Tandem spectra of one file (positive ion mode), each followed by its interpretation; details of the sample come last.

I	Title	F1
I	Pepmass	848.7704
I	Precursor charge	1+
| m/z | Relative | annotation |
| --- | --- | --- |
| 81.070 | 109 | C6H9+ |
| 83.086 | 48 | C6H11+ |
| 85.102 | 42 | C6H13+ |
| 88.112 | 37 |  |
| 95.086 | 139 | C7H11+ |
| 97.101 | 42 | C7H13+ |
| 109.101 | 81 | C8H13+ |
| 121.101 | 43 | C9H13+ |
| 123.117 | 53 | C9H15+ |
| 184.073 | 76 |  |
| 239.237 | 62 | C16H31O+ |
| 263.236 | 54 |  |
| 313.274 | 40 |  |
| 549.487 | 172 | C35H65O4+ |
| 551.503 | 414 | C35H67O4+ |
| 575.503 | 999 | C37H67O4+ |
| 577.518 | 152 | C37H69O4+ |
| 603.535 | 49 | C39H71O4+ |
triacylglycerol; TG 50:2; C53H98O6; [M+NH4]+. It comes off at 818 s. Collision energy 25.

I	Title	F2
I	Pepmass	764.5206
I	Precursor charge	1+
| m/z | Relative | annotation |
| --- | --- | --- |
| 81.070 | 64 | C6H9+ |
| 83.086 | 28 |  |
| 85.102 | 35 |  |
| 88.112 | 103 | C5H14N+ |
| 91.055 | 44 | C7H7+ |
| 93.070 | 34 |  |
| 95.086 | 68 | C7H11+ |
| 102.128 | 868 | C6H16N+ |
| 105.070 | 32 |  |
| 109.101 | 47 | C8H13+ |
| 117.070 | 27 |  |
| 119.085 | 33 |  |
| 131.085 | 37 |  |
| 239.236 | 36 |  |
| 313.273 | 46 | C19H37O3+ |
| 337.273 | 28 |  |
| 385.273 | 27 |  |
| 623.502 | 999 |  |
PE 38:6, C43H74NO8P, [M+H]+; phosphatidylethanolamine by its class-specific fragments. Only the total of carbons and double bonds is known. It comes off at 818 s. Collision energy 25.

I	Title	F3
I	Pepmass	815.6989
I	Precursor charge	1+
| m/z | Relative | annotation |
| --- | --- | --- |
| 86.097 | 36 |  |
| 125.000 | 21 |  |
| 184.073 | 999 | C5H15NO4P+ |
Lipid SM 42:1;O2 (C47H95N2O6P, [M+H]+); chains and positions are not fixed. (p = 0.92). It comes off at 818 s. Collision energy 25.

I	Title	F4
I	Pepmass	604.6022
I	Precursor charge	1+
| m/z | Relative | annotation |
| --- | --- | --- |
| 95.086 | 22 |  |
| 250.252 | 20 |  |
| 252.268 | 107 | C17H34N+ |
| 264.268 | 999 | C18H34N+ |
| 264.291 | 21 |  |
| 282.278 | 150 | C18H36NO+ |
| 340.357 | 26 |  |
| 364.357 | 26 |  |
| 586.591 | 105 | C40H76NO+ (loss of H2O) |
| 604.599 | 113 | precursor |
[M+H-H2O]+ of Cer 18:1;O2/22:0, C40H79NO3 (rule-based lipid annotation). It comes off at 819 s. Collision energy 25.

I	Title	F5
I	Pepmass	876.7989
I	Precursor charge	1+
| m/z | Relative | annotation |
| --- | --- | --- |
| 81.069 | 132 | C6H9+ |
| 83.085 | 113 | C6H11+ |
| 85.100 | 66 | C6H13+ |
| 95.086 | 210 | C7H11+ |
| 97.101 | 90 | C7H13+ |
| 109.101 | 128 | C8H13+ |
| 121.101 | 71 | C9H13+ |
| 123.117 | 84 | C9H15+ |
| 135.117 | 63 | C10H15+ |
| 239.236 | 76 | C16H31O+ |
| 265.252 | 87 |  |
| 575.503 | 566 | C37H67O4+ |
| 576.507 | 70 |  |
| 577.517 | 999 | C37H69O4+ |
| 578.520 | 60 |  |
| 579.533 | 661 |  |
| 602.523 | 68 |  |
| 603.534 | 977 | C39H71O4+ |
Lipid: TG 52:2 (C55H102O6, [M+NH4]+). Only the total of carbons and double bonds is known. It comes off at 819 s. Collision energy 25.

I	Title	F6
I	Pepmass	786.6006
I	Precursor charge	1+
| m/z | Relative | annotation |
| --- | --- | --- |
| 86.097 | 39 |  |
| 125.000 | 21 |  |
| 184.073 | 999 | C5H15NO4P+ |
| 786.607 | 52 | precursor |
Level 3: PC 36:2 | C44H84NO8P | [M+H]+. It comes off at 819 s. Collision energy 25.

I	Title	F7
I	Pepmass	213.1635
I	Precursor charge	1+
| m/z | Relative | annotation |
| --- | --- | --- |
| 81.070 | 15 | C6H9+ (loss of C10H12) |
| 93.070 | 42 | C7H9+ (loss of C9H12) |
| 95.086 | 10 |  |
| 105.070 | 22 | C8H9+ (loss of C8H12) |
| 107.086 | 21 | C8H11+ (loss of C8H10) |
| 119.086 | 37 | C9H11+ (loss of C7H10) |
| 121.101 | 19 | C9H13+ (loss of C7H8) |
| 131.085 | 18 | C10H11+ (loss of C6H10) |
| 133.101 | 34 | C10H13+ (loss of C6H8) |
| 143.085 | 89 | C11H11+ (loss of C5H10) |
| 145.101 | 21 | C11H13+ (loss of C5H8) |
| 157.101 | 277 | C12H13+ (loss of C4H8) |
| 159.116 | 10 |  |
| 171.117 | 148 | C13H15+ (loss of C3H6) |
| 184.125 | 12 |  |
| 185.132 | 34 | C14H17+ (loss of C2H4) |
| 198.140 | 36 | C15H18+• |
| 213.163 | 999 | precursor |
Composition C16H21+; not identified further. (p = 1.00). It comes off at 819 s. Collision energy 25.

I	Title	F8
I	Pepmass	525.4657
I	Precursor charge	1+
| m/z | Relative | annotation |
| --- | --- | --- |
| 81.070 | 150 | C6H9+ |
| 93.070 | 160 | C7H9+ |
| 95.086 | 197 | C7H11+ |
| 107.086 | 94 | C8H11+ |
| 119.086 | 107 | C9H11+ |
| 121.101 | 62 | C9H13+ |
| 145.101 | 61 | C11H13+ |
| 157.101 | 54 | C12H13+ |
| 159.117 | 64 | C12H15+ |
| 173.133 | 61 | C13H17+ |
| 175.148 | 81 | C13H19+ |
| 187.148 | 64 | C14H19+ |
| 189.163 | 78 | C14H21+ |
| 199.148 | 77 | C15H19+ |
| 201.164 | 72 | C15H21+ |
| 213.163 | 151 | C16H21+ |
| 269.226 | 999 | C20H29+ |
| 525.464 | 59 | precursor |
Composition C36H61O2+; not identified further. (p = 1.00). It comes off at 820 s. Collision energy 25.

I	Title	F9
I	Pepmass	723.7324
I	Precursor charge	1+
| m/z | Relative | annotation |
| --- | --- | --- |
| 88.112 | 999 | C5H14N+ |
| 102.128 | 81 | C6H16N+ |
| 264.268 | 52 | C18H34N+ |
| 282.279 | 33 |  |
| 618.616 | 22 |  |
Formula C46H94N2O3 ([M+H]+), rings plus double bonds: 1. No structure assigned. It comes off at 820 s. Collision energy 25.

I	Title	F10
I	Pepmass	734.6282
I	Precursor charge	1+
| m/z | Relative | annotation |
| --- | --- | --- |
| 81.070 | 113 | C6H9+ |
| 83.086 | 54 | C6H11+ |
| 95.086 | 115 | C7H11+ |
| 99.081 | 72 | C6H11O+ |
| 109.101 | 87 | C8H13+ |
| 121.101 | 75 | C9H13+ |
| 127.112 | 81 | C8H15O+ |
| 184.073 | 999 |  |
| 435.346 | 289 | C27H47O4+ |
| 437.361 | 419 | C27H49O4+ |
| 439.377 | 213 | C27H51O4+ |
| 461.362 | 249 | C29H49O4+ |
| 463.377 | 93 | C29H51O4+ |
| 491.407 | 88 |  |
| 517.422 | 58 |  |
| 519.439 | 117 | C33H59O4+ |
| 573.486 | 253 | C37H65O4+ (loss of C8H19NO2) |
| 601.518 | 216 | C39H69O4+ (loss of C6H15NO2) |
Lipid: TG 42:3 (C45H80O6, [M+NH4]+). It comes off at 820 s. Collision energy 25.

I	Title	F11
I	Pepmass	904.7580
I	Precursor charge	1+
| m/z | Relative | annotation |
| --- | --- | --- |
| 81.070 | 363 | C6H9+ |
| 83.086 | 201 | C6H11+ |
| 93.070 | 153 | C7H9+ |
| 95.086 | 381 | C7H11+ |
| 109.101 | 279 | C8H13+ |
| 121.101 | 221 | C9H13+ |
| 135.117 | 192 | C10H15+ |
| 293.210 | 999 | C18H29O3+ |
| 571.470 | 186 | C37H63O4+ |
| 573.486 | 509 | C37H65O4+ |
| 575.503 | 366 | C37H67O4+ |
| 577.517 | 442 |  |
| 599.503 | 241 | C39H67O4+ |
| 601.518 | 194 | C39H69O4+ |
| 603.535 | 289 | C39H71O4+ |
| 605.475 | 267 |  |
| 605.552 | 315 | C39H73O4+ |
| 631.484 | 353 | C38H65NO6+• |
Composition C55H102NO8+; not identified further. Class: Glycerolipids. (p = 0.98). It comes off at 821 s. Collision energy 25.

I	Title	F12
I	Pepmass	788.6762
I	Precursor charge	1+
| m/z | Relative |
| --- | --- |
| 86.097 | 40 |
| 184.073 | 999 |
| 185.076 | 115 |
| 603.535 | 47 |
Unassigned. It comes off at 821 s. Collision energy 25.

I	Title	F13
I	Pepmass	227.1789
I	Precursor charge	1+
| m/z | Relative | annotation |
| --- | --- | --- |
| 83.086 | 21 | C6H11+ (loss of C11H12) |
| 90.977 | 70 |  |
| 95.086 | 16 | C7H11+ (loss of C10H12) |
| 107.086 | 15 | C8H11+ (loss of C9H12) |
| 119.086 | 27 | C9H11+ (loss of C8H12) |
| 121.101 | 11 |  |
| 133.101 | 14 |  |
| 143.085 | 38 | C11H11+ (loss of C6H12) |
| 145.101 | 87 | C11H13+ (loss of C6H10) |
| 147.117 | 11 |  |
| 157.101 | 357 | C12H13+ (loss of C5H10) |
| 159.117 | 32 | C12H15+ (loss of C5H8) |
| 171.116 | 277 | C13H15+ (loss of C4H8) |
| 185.132 | 82 | C14H17+ (loss of C3H6) |
| 191.106 | 12 |  |
| 199.147 | 12 |  |
| 212.154 | 21 |  |
| 227.179 | 999 | precursor |
Composition C17H23+; not identified further. (p = 1.00). It comes off at 821 s. Collision energy 25.

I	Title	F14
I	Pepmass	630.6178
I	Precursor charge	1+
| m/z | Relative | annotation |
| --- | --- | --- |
| 250.253 | 41 | C17H32N+ |
| 252.268 | 98 | C17H34N+ |
| 262.252 | 422 | C18H32N+ |
| 264.268 | 999 | C18H34N+ |
| 280.263 | 78 | C18H34NO+ |
| 282.278 | 155 | C18H36NO+ |
| 390.372 | 22 |  |
| 600.606 | 20 |  |
| 612.607 | 175 | C42H78NO+ (loss of H2O) |
| 630.620 | 202 | precursor |
Level 3: Cer 42:2;O2 | C42H81NO3 | [M+H-H2O]+. It comes off at 822 s. Collision energy 25.

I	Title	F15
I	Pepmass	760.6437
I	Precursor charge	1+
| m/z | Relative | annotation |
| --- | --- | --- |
| 81.070 | 55 | C6H9+ |
| 86.097 | 35 |  |
| 95.086 | 55 | C7H11+ |
| 109.101 | 36 |  |
| 121.101 | 24 |  |
| 123.117 | 26 |  |
| 124.999 | 21 |  |
| 127.112 | 52 | C8H15O+ |
| 184.073 | 999 |  |
| 185.077 | 60 |  |
| 186.077 | 22 |  |
| 263.236 | 31 |  |
| 461.362 | 32 |  |
| 463.377 | 318 | C29H51O4+ |
| 465.393 | 51 | C29H53O4+ |
| 491.409 | 101 | C31H55O4+ |
| 571.471 | 73 | C37H63O4+ (loss of C10H23NO2) |
| 599.502 | 150 | C39H67O4+ (loss of C8H19NO2) |
Level 3: TG 44:4 | C47H82O6 | [M+NH4]+. Sum composition; the individual chains are not resolved. It comes off at 823 s. Collision energy 25.

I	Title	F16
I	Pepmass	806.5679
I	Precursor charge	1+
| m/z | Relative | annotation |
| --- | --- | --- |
| 86.097 | 45 | C5H12N+ |
| 125.000 | 21 |  |
| 184.073 | 999 | C5H15NO4P+ |
| 313.272 | 20 |  |
| 575.502 | 137 | C37H67O4+ |
| 806.568 | 53 | precursor |
Level 3: PC 38:6 | C46H80NO8P | [M+H]+. Only the total of carbons and double bonds is known. It comes off at 823 s. Collision energy 25.

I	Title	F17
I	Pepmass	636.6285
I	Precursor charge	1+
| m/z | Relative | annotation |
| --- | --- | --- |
| 95.086 | 21 |  |
| 250.252 | 82 |  |
| 252.268 | 97 | C17H34N+ |
| 264.268 | 999 |  |
| 282.278 | 139 |  |
| 337.273 | 76 |  |
| 339.288 | 94 |  |
| 354.371 | 23 |  |
| 600.604 | 32 |  |
| 601.519 | 59 |  |
| 618.618 | 124 | C41H80NO2+ (loss of H2O) |
Lipid: Cer 18:1;O2/23:0 (C41H81NO3, [M+H]+). Double-bond positions are not determined. It comes off at 824 s. Collision energy 25.

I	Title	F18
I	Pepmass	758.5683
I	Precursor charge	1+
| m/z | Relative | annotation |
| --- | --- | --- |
| 86.097 | 37 |  |
| 184.073 | 999 | C5H15NO4P+ |
| 758.568 | 47 | precursor |
Lipid PC 34:2 (C42H80NO8P, [M+H]+); chains and positions are not fixed. (p = 0.99). It comes off at 825 s. Collision energy 25.

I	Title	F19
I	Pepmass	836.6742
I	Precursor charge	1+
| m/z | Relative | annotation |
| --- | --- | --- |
| 81.070 | 420 | C6H9+ |
| 91.055 | 182 | C7H7+ |
| 93.070 | 231 | C7H9+ |
| 95.086 | 400 | C7H11+ |
| 107.086 | 174 | C8H11+ |
| 109.101 | 199 | C8H13+ |
| 119.086 | 197 | C9H11+ |
| 121.101 | 251 | C9H13+ |
| 131.085 | 177 | C10H11+ |
| 133.101 | 196 | C10H13+ |
| 184.073 | 768 |  |
| 337.273 | 346 |  |
| 489.393 | 181 | C31H53O4+ |
| 517.424 | 317 | C33H57O4+ |
| 539.409 | 268 | C35H55O4+ |
| 595.471 | 243 | C39H63O4+ |
| 649.518 | 175 | C43H69O4+ (loss of C10H21NO2) |
| 651.534 | 999 | C43H71O4+ (loss of C10H19NO2) |
Lipid: TG 50:8 (C53H86O6, [M+NH4]+). It comes off at 825 s. Collision energy 25.

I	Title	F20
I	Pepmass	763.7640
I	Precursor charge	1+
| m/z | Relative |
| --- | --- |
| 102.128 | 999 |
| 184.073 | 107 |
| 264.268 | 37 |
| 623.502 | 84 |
Unassigned. It comes off at 825 s. Collision energy 25.

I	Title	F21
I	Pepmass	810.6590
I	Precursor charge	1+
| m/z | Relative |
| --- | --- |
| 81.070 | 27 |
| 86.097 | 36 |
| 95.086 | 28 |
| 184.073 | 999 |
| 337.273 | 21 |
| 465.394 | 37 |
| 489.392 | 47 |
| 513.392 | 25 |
No annotation. It comes off at 825 s. Collision energy 25.

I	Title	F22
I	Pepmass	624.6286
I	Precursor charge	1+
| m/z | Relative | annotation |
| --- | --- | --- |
| 81.070 | 37 |  |
| 95.086 | 47 | C7H11+ |
| 109.101 | 24 | C8H13+ |
| 254.247 | 26 |  |
| 265.272 | 22 |  |
| 266.284 | 139 | C18H36N+ |
| 268.299 | 26 |  |
| 282.278 | 83 |  |
| 284.294 | 278 | C18H38NO+ |
| 302.304 | 69 |  |
| 340.357 | 166 | C22H46NO+ |
| 588.607 | 58 | C40H78NO+ (loss of 2 H2O) |
| 606.617 | 999 | C40H80NO2+ (loss of H2O) |
| 624.628 | 122 | precursor |
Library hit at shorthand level: Cer 40:0;O2 | C40H81NO3 | [M+H]+. (ceramide). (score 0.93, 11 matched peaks). It comes off at 826 s. Collision energy 25.

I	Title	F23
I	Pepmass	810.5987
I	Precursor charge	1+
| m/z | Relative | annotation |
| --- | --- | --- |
| 81.070 | 39 |  |
| 86.097 | 40 |  |
| 93.070 | 21 |  |
| 95.086 | 34 |  |
| 109.101 | 20 |  |
| 121.101 | 20 |  |
| 125.000 | 21 |  |
| 135.117 | 26 |  |
| 184.073 | 999 | C5H15NO4P+ |
| 337.273 | 29 |  |
| 465.394 | 67 | C29H53O4+ |
| 489.393 | 54 | C31H53O4+ |
| 513.393 | 25 |  |
| 810.604 | 55 | precursor |
Level 3: PC 38:4 | C46H84NO8P | [M+H]+. It comes off at 826 s. Collision energy 25.

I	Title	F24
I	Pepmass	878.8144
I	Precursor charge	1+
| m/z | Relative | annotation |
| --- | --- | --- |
| 81.070 | 173 | C6H9+ |
| 83.086 | 121 | C6H11+ |
| 85.102 | 86 | C6H13+ |
| 95.086 | 226 | C7H11+ |
| 97.101 | 97 | C7H13+ |
| 109.101 | 151 | C8H13+ |
| 121.101 | 64 | C9H13+ |
| 123.117 | 83 | C9H15+ |
| 239.236 | 89 |  |
| 265.252 | 68 | C18H33O+ |
| 293.210 | 132 |  |
| 549.488 | 94 | C35H65O4+ |
| 551.501 | 74 |  |
| 577.517 | 947 | C37H69O4+ |
| 578.523 | 77 |  |
| 579.533 | 999 | C37H71O4+ |
| 604.538 | 71 |  |
| 605.555 | 643 |  |
[M+NH4]+ of TG 52:1, C55H104O6 (rule-based lipid annotation). It comes off at 826 s. Collision energy 25.

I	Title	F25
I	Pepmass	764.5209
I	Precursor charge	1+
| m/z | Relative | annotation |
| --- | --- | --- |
| 79.055 | 25 |  |
| 81.070 | 38 |  |
| 83.086 | 21 |  |
| 91.055 | 33 |  |
| 93.070 | 23 |  |
| 95.086 | 48 | C7H11+ |
| 102.128 | 999 | C6H16N+ |
| 103.131 | 24 |  |
| 105.070 | 20 |  |
| 109.101 | 27 |  |
| 117.070 | 20 |  |
| 119.086 | 24 |  |
| 131.086 | 26 |  |
| 239.237 | 24 |  |
| 313.272 | 29 |  |
| 623.502 | 613 |  |
Likely formula C43H74NO8P ([M+H]+, ion C43H75NO8P+). Class: Glycerophospholipids. (p = 0.98). It comes off at 827 s. Collision energy 25.

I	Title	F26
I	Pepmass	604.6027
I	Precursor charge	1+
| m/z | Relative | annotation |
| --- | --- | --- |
| 81.070 | 30 |  |
| 95.086 | 29 |  |
| 121.101 | 21 |  |
| 252.268 | 99 |  |
| 264.268 | 999 | C18H34N+ |
| 282.278 | 152 | C18H36NO+ |
| 340.356 | 24 |  |
| 364.356 | 38 |  |
| 586.591 | 141 | C40H76NO+ (loss of H2O) |
| 604.601 | 127 | precursor |
[M+H-H2O]+ of Cer 18:1;O2/22:0, C40H79NO3 (rule-based lipid annotation). It comes off at 827 s. Collision energy 25.

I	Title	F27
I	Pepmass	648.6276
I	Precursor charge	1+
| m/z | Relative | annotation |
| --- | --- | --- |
| 250.252 | 22 |  |
| 252.268 | 95 | C17H34N+ |
| 262.252 | 210 | C18H32N+ |
| 264.268 | 999 |  |
| 280.263 | 47 |  |
| 282.278 | 166 |  |
| 600.603 | 23 |  |
| 612.607 | 57 | C42H78NO+ (loss of 2 H2O) |
| 630.618 | 153 | C42H80NO2+ (loss of H2O) |
| 648.625 | 110 | precursor |
ceramide; Cer 18:1;O2/24:1; C42H81NO3; [M+H]+. Double-bond positions are not determined. It comes off at 828 s. Collision energy 25.

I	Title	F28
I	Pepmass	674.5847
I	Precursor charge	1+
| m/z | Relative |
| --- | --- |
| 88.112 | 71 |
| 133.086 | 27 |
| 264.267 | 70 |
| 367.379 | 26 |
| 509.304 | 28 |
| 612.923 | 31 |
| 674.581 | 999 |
No confident match or formula. It comes off at 828 s. Collision energy 25.

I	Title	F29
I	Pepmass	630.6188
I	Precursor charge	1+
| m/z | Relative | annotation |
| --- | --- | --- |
| 252.268 | 99 |  |
| 262.252 | 185 | C18H32N+ |
| 264.268 | 999 | C18H34N+ |
| 280.263 | 34 |  |
| 282.278 | 147 |  |
| 390.372 | 31 |  |
| 612.607 | 213 | C42H78NO+ (loss of H2O) |
| 630.621 | 205 | precursor |
Composition C42H80NO2+; not identified further. Class: Sphingolipids. (p = 1.00). It comes off at 828 s. Collision energy 25.

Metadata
Organism: Mus musculus
Acquired on: Thermo Q Exactive Plus Orbitrap
Treatment: 24 h fasting, no NAC
Material: liver
Method: positive mode, reversed phase C18
Genotype: wild type
Sample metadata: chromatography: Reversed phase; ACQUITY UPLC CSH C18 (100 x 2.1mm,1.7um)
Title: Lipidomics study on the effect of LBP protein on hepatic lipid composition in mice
